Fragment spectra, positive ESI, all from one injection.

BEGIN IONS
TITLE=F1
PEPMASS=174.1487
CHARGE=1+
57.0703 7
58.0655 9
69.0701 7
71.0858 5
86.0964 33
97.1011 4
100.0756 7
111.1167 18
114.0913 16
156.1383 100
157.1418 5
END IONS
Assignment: C9H20NO2+; most likely C9H19NO2 as [M+H]+. No structure assigned. (p = 0.86). RT 2.3 min.
Peak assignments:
  57.0703 C4H9+
  58.0655 C3H8N+
  69.0701 C5H9+
  71.0858 C5H11+
  86.0964 C5H12N+ (C4H8O2 lost)
  97.1011 C7H13+ (C2H7NO2 lost)
  100.0756 C5H10NO+ (C4H10O lost)
  111.1167 C8H15+ (CH5NO2 lost)
  114.0913 C6H12NO+ (C3H8O lost)
  156.1383 C9H18NO+ (H2O lost)

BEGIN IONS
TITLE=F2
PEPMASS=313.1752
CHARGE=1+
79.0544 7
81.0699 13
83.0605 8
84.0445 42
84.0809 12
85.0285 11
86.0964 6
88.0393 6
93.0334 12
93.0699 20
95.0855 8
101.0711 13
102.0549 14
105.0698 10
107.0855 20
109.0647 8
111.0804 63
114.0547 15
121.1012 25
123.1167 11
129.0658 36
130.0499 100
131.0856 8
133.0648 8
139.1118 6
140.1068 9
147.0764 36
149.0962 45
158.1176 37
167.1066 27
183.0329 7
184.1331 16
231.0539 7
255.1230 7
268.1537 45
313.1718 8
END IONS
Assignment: C15H25N2O5+; most likely C15H24N2O5 as [M+H]+. No structure assigned. Likely class: Carboxylic acids and derivatives. (p = 0.83). RT 2.5 min.
Peak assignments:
  79.0544 C6H7+
  81.0699 C6H9+
  83.0605 C4H7N2+
  84.0445 C4H6NO+
  84.0809 C5H10N+
  85.0285 C4H5O2+
  86.0964 C5H12N+
  88.0393 C3H6NO2+
  93.0334 C6H5O+
  93.0699 C7H9+
  95.0855 C7H11+
  101.0711 C4H9N2O+
  102.0549 C4H8NO2+
  105.0698 C8H9+
  107.0855 C8H11+
  109.0647 C7H9O+
  111.0804 C7H11O+
  114.0547 C5H8NO2+
  121.1012 C9H13+
  123.1167 C9H15+
  129.0658 C5H9N2O2+
  130.0499 C5H8NO3+
  131.0856 C10H11+
  133.0648 C9H9O+
  139.1118 C9H15O+
  140.1068 C8H14NO+
  147.0764 C5H11N2O3+
  149.0962 C10H13O+
  158.1176 C8H16NO2+
  167.1066 C10H15O2+
  184.1331 C10H18NO2+
  255.1230 C13H19O5+ (C2H6N2 lost)
  268.1537 C14H22NO4+ (CH3NO lost)

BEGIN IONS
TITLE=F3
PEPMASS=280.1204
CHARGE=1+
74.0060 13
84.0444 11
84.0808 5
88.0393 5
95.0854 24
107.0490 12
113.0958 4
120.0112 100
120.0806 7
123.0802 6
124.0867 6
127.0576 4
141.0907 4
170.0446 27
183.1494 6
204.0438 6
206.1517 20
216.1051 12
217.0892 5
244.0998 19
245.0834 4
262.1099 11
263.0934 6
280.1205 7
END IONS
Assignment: C11H22NO5S+; most likely C11H21NO5S as [M+H]+. No structure assigned. Likely class: Carboxylic acids and derivatives. (p = 0.95). RT 2.2 min.
Peak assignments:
  74.0060 C2H4NS+
  84.0444 C4H6NO+
  84.0808 C5H10N+
  88.0393 C3H6NO2+
  95.0854 C7H11+
  107.0490 C7H7O+
  113.0958 C7H13O+
  120.0112 C3H6NO2S+
  120.0806 C8H10N+
  123.0802 C8H11O+
  127.0576 C7H11S+
  141.0907 C8H13O2+
  216.1051 C10H18NO2S+ (CH2O2 + H2O lost)
  217.0892 C10H17O3S+ (CH5NO2 lost)
  244.0998 C11H18NO3S+ (2 H2O lost)
  245.0834 C11H17O4S+ (H2O + NH3 lost)
  262.1099 C11H20NO4S+ (H2O lost)
  263.0934 C11H19O5S+ (NH3 lost)
  280.1205 C11H22NO5S+ precursor
Structure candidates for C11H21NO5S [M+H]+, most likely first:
  CCCCCC(O)C(SCC(N)C(=O)O)C(=O)O (in silico) 0.15
  other 0.85

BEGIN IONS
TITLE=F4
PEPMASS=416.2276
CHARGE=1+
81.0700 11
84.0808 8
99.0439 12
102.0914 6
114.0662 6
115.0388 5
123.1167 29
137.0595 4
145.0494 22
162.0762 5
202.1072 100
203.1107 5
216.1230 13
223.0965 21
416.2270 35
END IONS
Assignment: C20H34NO8+; most likely C20H33NO8 as [M+H]+. No structure assigned. (p = 0.90). RT 2.6 min.
Peak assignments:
  81.0700 C6H9+
  84.0808 C5H10N+
  99.0439 C5H7O2+
  102.0914 C5H12NO+
  115.0388 C5H7O3+
  123.1167 C9H15+
  137.0595 C8H9O2+
  145.0494 C6H9O4+
  162.0762 C6H12NO4+
  202.1072 C9H16NO4+
  216.1230 C10H18NO4+
  223.0965 C12H15O4+
  416.2270 C20H34NO8+ precursor

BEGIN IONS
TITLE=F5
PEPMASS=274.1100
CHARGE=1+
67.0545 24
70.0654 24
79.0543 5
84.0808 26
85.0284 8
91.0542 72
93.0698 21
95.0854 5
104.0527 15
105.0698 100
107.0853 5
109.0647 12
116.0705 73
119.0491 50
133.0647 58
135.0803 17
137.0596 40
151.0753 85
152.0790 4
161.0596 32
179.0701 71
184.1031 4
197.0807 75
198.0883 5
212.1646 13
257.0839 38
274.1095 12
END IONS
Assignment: Ion formula probably C12H20NO4S+. (p = 0.73). RT 2.3 min.
Peak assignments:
  67.0545 C5H7+
  70.0654 C4H8N+
  79.0543 C6H7+
  84.0808 C5H10N+
  85.0284 C4H5O2+
  91.0542 C7H7+
  93.0698 C7H9+
  95.0854 C7H11+
  104.0527 C4H10NS+
  105.0698 C8H9+
  107.0853 C8H11+
  109.0647 C7H9O+
  116.0705 C5H10NO2+
  119.0491 C8H7O+
  133.0647 C9H9O+
  135.0803 C9H11O+
  137.0596 C8H9O2+
  151.0753 C9H11O2+
  161.0596 C10H9O2+
  179.0701 C10H11O3+ (C2H9NOS lost)
  197.0807 C10H13O4+ (C2H7NS lost)
  257.0839 C12H17O4S+ (NH3 lost)
  274.1095 C12H20NO4S+ precursor

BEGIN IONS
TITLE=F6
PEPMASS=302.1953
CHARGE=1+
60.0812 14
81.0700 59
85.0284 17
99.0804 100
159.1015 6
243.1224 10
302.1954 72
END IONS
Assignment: C15H28NO5+; most likely C15H27NO5 as [M+H]+. No structure assigned. (p = 0.94). RT 2.4 min.
Peak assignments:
  60.0812 C3H10N+
  81.0700 C6H9+
  85.0284 C4H5O2+
  99.0804 C6H11O+
  159.1015 C8H15O3+
  243.1224 C12H19O5+ (C3H9N lost)
  302.1954 C15H28NO5+ precursor
Structure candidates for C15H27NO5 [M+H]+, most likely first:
  CC1CCCC(CC(=O)OC(CC(=O)[O-])C[N+](C)(C)C)O1 (in silico) 0.12
  CCC1CCC(CC(=O)OC(CC(=O)[O-])C[N+](C)(C)C)O1 (in silico) 0.03
  other 0.85

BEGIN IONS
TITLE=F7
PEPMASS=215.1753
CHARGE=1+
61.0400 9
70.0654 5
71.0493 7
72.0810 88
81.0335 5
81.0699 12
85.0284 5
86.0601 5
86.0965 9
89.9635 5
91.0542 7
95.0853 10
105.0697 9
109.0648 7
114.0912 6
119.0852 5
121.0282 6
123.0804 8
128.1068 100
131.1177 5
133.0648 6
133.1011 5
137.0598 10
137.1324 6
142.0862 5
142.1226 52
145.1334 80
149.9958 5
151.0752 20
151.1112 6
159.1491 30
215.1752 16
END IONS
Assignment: C11H23N2O2+; most likely C11H22N2O2 as [M+H]+. No structure assigned. Likely class: Carboxylic acids and derivatives. (p = 0.96). RT 2.1 min.
Peak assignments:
  70.0654 C4H8N+
  71.0493 C4H7O+
  72.0810 C4H10N+
  81.0335 C5H5O+
  81.0699 C6H9+
  85.0284 C4H5O2+
  86.0601 C4H8NO+
  86.0965 C5H12N+
  91.0542 C7H7+
  95.0853 C7H11+
  105.0697 C8H9+
  109.0648 C7H9O+
  114.0912 C6H12NO+
  119.0852 C9H11+ (C2H12N2O2 lost)
  123.0804 C8H11O+ (C3H12N2O lost)
  128.1068 C7H14NO+ (C4H9NO lost)
  131.1177 C6H15N2O+ (C5H8O lost)
  133.1011 C10H13+ (CH10N2O2 lost)
  137.1324 C10H17+ (CH6N2O2 lost)
  142.0862 C7H12NO2+ (C4H11N lost)
  142.1226 C8H16NO+ (C3H7NO lost)
  145.1334 C7H17N2O+ (C4H6O lost)
  151.1112 C10H15O+ (CH8N2O lost)
  159.1491 C8H19N2O+ (C3H4O lost)
  215.1752 C11H23N2O2+ precursor
Structure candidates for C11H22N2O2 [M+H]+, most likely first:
  CCCC(=O)NCCCCNC(=O)CC (in silico) 0.11
  N-[5-(propanoylamino)pentyl]propanamide, CCC(=O)NCCCCCNC(=O)CC 0.03
  other 0.86

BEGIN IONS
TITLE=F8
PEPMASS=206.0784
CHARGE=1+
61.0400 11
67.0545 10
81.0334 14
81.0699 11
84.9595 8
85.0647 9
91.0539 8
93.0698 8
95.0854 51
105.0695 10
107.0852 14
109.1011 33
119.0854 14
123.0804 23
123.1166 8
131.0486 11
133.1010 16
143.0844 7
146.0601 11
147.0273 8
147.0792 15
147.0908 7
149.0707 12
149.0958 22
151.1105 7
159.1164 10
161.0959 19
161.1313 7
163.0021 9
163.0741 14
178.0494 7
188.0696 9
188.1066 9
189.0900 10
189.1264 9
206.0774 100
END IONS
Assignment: The ion is C9H13NNaO3+. Likely class: Carboxylic acids and derivatives. Another ion of the same compound would help confirm this. (p = 0.98). RT 2.2 min.
Peak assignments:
  67.0545 C5H7+
  81.0334 C5H5O+
  81.0699 C6H9+
  85.0647 C5H9O+
  91.0539 C7H7+
  93.0698 C7H9+
  95.0854 C7H11+
  105.0695 C8H9+
  107.0852 C8H11+ (CH2NNaO3 lost)
  109.1011 C8H13+ (CNNaO3 lost)
  119.0854 C9H11+ (H2NNaO3 lost)
  123.0804 C8H11O+ (CH2NNaO2 lost)
  131.0486 C9H7O+ (H6NNaO2 lost)
  146.0601 C9H8NO+ (H5NaO2 lost)
  206.0774 C9H13NNaO3+ precursor

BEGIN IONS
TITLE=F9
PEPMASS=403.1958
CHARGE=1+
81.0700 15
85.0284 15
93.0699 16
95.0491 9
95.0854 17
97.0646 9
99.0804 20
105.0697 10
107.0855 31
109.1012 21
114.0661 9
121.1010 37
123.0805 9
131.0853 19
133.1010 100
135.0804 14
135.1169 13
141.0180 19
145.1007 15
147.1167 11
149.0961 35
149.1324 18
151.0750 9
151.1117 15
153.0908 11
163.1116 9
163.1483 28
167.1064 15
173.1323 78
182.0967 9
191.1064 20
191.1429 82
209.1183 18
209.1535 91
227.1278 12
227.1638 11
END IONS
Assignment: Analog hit: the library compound | CC(=O)CCC1=C(C)C(OC2OC(CO)C(O)C(O)C2O)C(O)CC1(C)C | [M+H]+ | delta +13.9793 | +O -H2. (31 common, 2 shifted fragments) Ion C19H31O9+, neutral C19H30O9. The link is tentative. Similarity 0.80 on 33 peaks. RT 2.7 min.
Peak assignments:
  81.0700 C6H9+
  85.0284 C4H5O2+
  93.0699 C7H9+
  95.0491 C6H7O+
  95.0854 C7H11+
  99.0804 C6H11O+
  105.0697 C8H9+
  107.0855 C8H11+
  109.1012 C8H13+
  121.1010 C9H13+
  123.0805 C8H11O+
  131.0853 C10H11+
  133.1010 C10H13+
  135.0804 C9H11O+
  135.1169 C10H15+
  141.0180 C6H5O4+
  147.1167 C11H15+
  149.0961 C10H13O+
  149.1324 C11H17+
  151.0750 C9H11O2+
  151.1117 C10H15O+
  153.0908 C9H13O2+
  163.1116 C11H15O+
  163.1483 C12H19+
  173.1323 C13H17+
  191.1429 C13H19O+
  209.1535 C13H21O2+
  227.1638 C13H23O3+

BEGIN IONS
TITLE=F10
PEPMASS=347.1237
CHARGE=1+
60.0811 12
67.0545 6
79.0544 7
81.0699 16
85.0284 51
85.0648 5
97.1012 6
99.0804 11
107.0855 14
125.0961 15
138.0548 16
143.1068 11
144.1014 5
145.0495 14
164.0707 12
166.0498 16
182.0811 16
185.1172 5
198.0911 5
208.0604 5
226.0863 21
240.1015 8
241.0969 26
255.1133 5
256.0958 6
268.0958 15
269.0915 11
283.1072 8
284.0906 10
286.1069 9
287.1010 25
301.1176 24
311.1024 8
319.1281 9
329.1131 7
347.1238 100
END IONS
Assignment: Best formula C17H18N2O6 as [M+H]+; not identified further. RT 2.5 min.
Peak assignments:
  60.0811 C3H10N+
  67.0545 C5H7+
  79.0544 C6H7+
  81.0699 C6H9+
  85.0284 C4H5O2+
  85.0648 C5H9O+
  97.1012 C7H13+
  99.0804 C6H11O+
  107.0855 C8H11+
  125.0961 C8H13O+
  138.0548 C7H8NO2+
  144.1014 C7H14NO2+
  145.0495 C6H9O4+
  164.0707 C9H10NO2+
  166.0498 C8H8NO3+
  182.0811 C9H12NO3+
  198.0911 C13H12NO+
  208.0604 C10H10NO4+
  226.0863 C14H12NO2+
  240.1015 C15H14NO2+
  241.0969 C14H13N2O2+
  255.1133 C15H15N2O2+ (C2H4O4 lost)
  256.0958 C15H14NO3+ (C2H5NO3 lost)
  268.0958 C16H14NO3+ (CH5NO3 lost)
  269.0915 C15H13N2O3+ (C2H6O3 lost)
  283.1072 C16H15N2O3+ (CH2O2 + H2O lost)
  284.0906 C16H14NO4+ (CH5NO2 lost)
  286.1069 C16H16NO4+ (CH3NO2 lost)
  287.1010 C15H15N2O4+ (C2H4O2 lost)
  301.1176 C16H17N2O4+ (CH2O2 lost)
  311.1024 C17H15N2O4+ (2 H2O lost)
  319.1281 C16H19N2O5+ (CO lost)
  329.1131 C17H17N2O5+ (H2O lost)
  347.1238 C17H19N2O6+ precursor

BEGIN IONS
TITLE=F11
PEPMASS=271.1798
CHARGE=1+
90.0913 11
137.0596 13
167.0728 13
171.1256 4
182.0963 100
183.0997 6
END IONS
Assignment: Doxylamine, CN(C)CCOC(C)(c1ccccc1)c1ccccn1 or a close isomer (C17H22N2O, [M+H]+). Likely class: Benzene and substituted derivatives. (p = 0.93). RT 2.4 min.
Peak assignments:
  90.0913 C4H12NO+
  167.0728 C12H9N+•
  182.0963 C13H12N+ (C4H11NO lost)
Structure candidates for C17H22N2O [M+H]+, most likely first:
  Doxylamine, CN(C)CCOC(C)(c1ccccc1)c1ccccn1 0.43
  other 0.57

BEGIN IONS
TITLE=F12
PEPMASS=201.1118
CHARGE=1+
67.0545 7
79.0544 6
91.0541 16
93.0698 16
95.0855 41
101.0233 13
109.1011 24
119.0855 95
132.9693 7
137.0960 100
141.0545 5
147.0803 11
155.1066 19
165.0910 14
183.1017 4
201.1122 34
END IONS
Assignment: The ion is C10H17O4+. (p = 1.00). RT 2.4 min.
Peak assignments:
  67.0545 C5H7+
  79.0544 C6H7+
  91.0541 C7H7+
  93.0698 C7H9+
  95.0855 C7H11+
  101.0233 C4H5O3+
  109.1011 C8H13+ (C2H4O4 lost)
  119.0855 C9H11+ (CH6O4 lost)
  137.0960 C9H13O+ (CH2O2 + H2O lost)
  141.0545 C7H9O3+ (C3H8O lost)
  147.0803 C10H11O+ (3 H2O lost)
  155.1066 C9H15O2+ (CH2O2 lost)
  165.0910 C10H13O2+ (2 H2O lost)
  183.1017 C10H15O3+ (H2O lost)
  201.1122 C10H17O4+ precursor

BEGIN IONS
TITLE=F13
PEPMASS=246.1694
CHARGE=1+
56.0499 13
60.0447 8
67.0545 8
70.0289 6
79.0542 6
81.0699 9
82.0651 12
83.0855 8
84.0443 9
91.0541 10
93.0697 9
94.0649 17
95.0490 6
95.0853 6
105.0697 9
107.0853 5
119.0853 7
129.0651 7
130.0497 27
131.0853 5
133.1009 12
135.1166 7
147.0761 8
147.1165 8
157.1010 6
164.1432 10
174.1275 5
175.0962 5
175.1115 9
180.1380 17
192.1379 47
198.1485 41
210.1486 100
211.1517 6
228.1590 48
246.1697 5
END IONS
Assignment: The ion is C12H24NO4+. (p = 0.99). RT 2.3 min.
Peak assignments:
  56.0499 C3H6N+
  60.0447 C2H6NO+
  67.0545 C5H7+
  70.0289 C3H4NO+
  79.0542 C6H7+
  81.0699 C6H9+
  82.0651 C5H8N+
  83.0855 C6H11+
  84.0443 C4H6NO+
  91.0541 C7H7+
  93.0697 C7H9+
  94.0649 C6H8N+
  95.0490 C6H7O+
  95.0853 C7H11+
  105.0697 C8H9+
  107.0853 C8H11+
  119.0853 C9H11+
  130.0497 C5H8NO3+
  131.0853 C10H11+
  133.1009 C10H13+
  135.1166 C10H15+
  147.1165 C11H15+ (CH9NO4 lost)
  157.1010 C12H13+ (H11NO4 lost)
  164.1432 C11H18N+ (CH6O4 lost)
  174.1275 C12H16N+ (H8O4 lost)
  175.0962 C8H15O4+ (C4H9N lost)
  175.1115 C12H15O+ (H9NO3 lost)
  180.1380 C11H18NO+ (CH6O3 lost)
  192.1379 C12H18NO+ (3 H2O lost)
  198.1485 C11H20NO2+ (CH4O2 lost)
  210.1486 C12H20NO2+ (2 H2O lost)
  228.1590 C12H22NO3+ (H2O lost)
  246.1697 C12H24NO4+ precursor

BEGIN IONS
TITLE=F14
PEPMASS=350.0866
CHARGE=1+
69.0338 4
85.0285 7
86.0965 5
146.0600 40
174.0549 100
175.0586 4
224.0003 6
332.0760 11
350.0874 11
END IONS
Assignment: C16H16NO8+; most likely C16H15NO8 as [M+H]+. No structure assigned. (p = 0.97). RT 2.3 min.
Peak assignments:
  69.0338 C4H5O+
  85.0285 C4H5O2+
  146.0600 C9H8NO+
  174.0549 C10H8NO2+
  332.0760 C16H14NO7+ (H2O lost)
  350.0874 C16H16NO8+ precursor

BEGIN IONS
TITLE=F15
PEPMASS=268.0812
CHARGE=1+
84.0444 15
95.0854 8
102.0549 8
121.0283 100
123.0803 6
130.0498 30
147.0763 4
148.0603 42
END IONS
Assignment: C12H14NO6+; most likely C12H13NO6 as [M+H]+. No structure assigned. Likely class: Carboxylic acids and derivatives. (p = 0.98). RT 2.7 min.
Peak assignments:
  84.0444 C4H6NO+
  95.0854 C7H11+
  102.0549 C4H8NO2+
  121.0283 C7H5O2+
  123.0803 C8H11O+
  130.0498 C5H8NO3+
  148.0603 C5H10NO4+
Structure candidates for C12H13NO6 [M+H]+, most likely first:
  2-[(2-hydroxybenzoyl)amino]pentanedioic acid, O=C(O)CCC(NC(=O)c1ccccc1O)C(=O)O 0.28
  2-[(4-hydroxybenzoyl)amino]pentanedioic acid, O=C(O)CCC(NC(=O)c1ccc(O)cc1)C(=O)O 0.07
  other 0.65

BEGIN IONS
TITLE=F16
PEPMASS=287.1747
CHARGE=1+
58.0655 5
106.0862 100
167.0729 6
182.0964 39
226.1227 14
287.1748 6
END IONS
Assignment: C17H23N2O2+; most likely C17H22N2O2 as [M+H]+. No structure assigned. (p = 0.73). RT 2.5 min.
Peak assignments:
  58.0655 C3H8N+
  106.0862 C4H12NO2+
  182.0964 C13H12N+
  226.1227 C15H16NO+ (C2H7NO lost)
  287.1748 C17H23N2O2+ precursor
Structure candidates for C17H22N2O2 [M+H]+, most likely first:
  CC(OCC[N+](C)(C)[O-])(c1ccccc1)c1ccccn1 0.48
  other 0.52

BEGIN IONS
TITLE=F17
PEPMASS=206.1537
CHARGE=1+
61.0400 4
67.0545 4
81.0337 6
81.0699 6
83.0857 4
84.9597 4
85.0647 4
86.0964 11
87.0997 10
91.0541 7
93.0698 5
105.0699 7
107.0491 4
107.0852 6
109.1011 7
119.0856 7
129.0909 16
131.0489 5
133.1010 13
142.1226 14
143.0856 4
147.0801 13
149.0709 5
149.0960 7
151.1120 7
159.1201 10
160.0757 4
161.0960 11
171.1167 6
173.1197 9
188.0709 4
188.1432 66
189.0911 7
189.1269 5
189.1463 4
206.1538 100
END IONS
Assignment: C13H20NO+; most likely C13H19NO as [M+H]+. No structure assigned. (p = 0.72). RT 2.5 min.
Peak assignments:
  67.0545 C5H7+
  81.0337 C5H5O+
  81.0699 C6H9+
  83.0857 C6H11+
  85.0647 C5H9O+
  86.0964 C5H12N+
  91.0541 C7H7+
  93.0698 C7H9+
  105.0699 C8H9+
  107.0491 C7H7O+ (C6H13N lost)
  107.0852 C8H11+ (C5H9NO lost)
  109.1011 C8H13+ (C5H7NO lost)
  119.0856 C9H11+ (C4H9NO lost)
  133.1010 C10H13+ (C3H7NO lost)
  142.1226 C8H16NO+ (C5H4 lost)
  143.0856 C11H11+ (C2H9NO lost)
  147.0801 C10H11O+ (C3H9N lost)
  149.0960 C10H13O+ (C3H7N lost)
  151.1120 C10H15O+ (C3H5N lost)
  161.0960 C11H13O+ (C2H7N lost)
  171.1167 C13H15+ (H2O + NH3 lost)
  173.1197 C12H15N+•
  188.1432 C13H18N+ (H2O lost)
  189.1269 C13H17O+ (NH3 lost)
  206.1538 C13H20NO+ precursor

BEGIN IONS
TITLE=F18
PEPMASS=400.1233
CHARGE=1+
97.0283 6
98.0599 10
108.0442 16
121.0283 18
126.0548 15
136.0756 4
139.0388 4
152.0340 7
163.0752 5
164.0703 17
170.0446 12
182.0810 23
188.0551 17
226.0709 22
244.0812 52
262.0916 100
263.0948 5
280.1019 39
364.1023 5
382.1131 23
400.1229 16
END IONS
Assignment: The ion is C17H22NO10+. (p = 0.97). RT 2.3 min.
Peak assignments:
  97.0283 C5H5O2+
  98.0599 C5H8NO+
  108.0442 C6H6NO+
  121.0283 C7H5O2+
  126.0548 C6H8NO2+
  136.0756 C8H10NO+
  139.0388 C7H7O3+
  152.0340 C7H6NO3+
  163.0752 C10H11O2+
  164.0703 C9H10NO2+
  170.0446 C7H8NO4+
  182.0810 C9H12NO3+
  188.0551 C7H10NO5+
  226.0709 C10H12NO5+
  244.0812 C10H14NO6+
  262.0916 C10H16NO7+
  280.1019 C10H18NO8+
  364.1023 C17H18NO8+ (2 H2O lost)
  382.1131 C17H20NO9+ (H2O lost)
  400.1229 C17H22NO10+ precursor

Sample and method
Species: Homo sapiens
Instrument: Q Exactive
Clinical group: type 1 diabetes, overweight
Method: C18 RP-UHPLC, positive mode, Q Exactive
Material: urine
Data set: IIN - Seed Urine Data
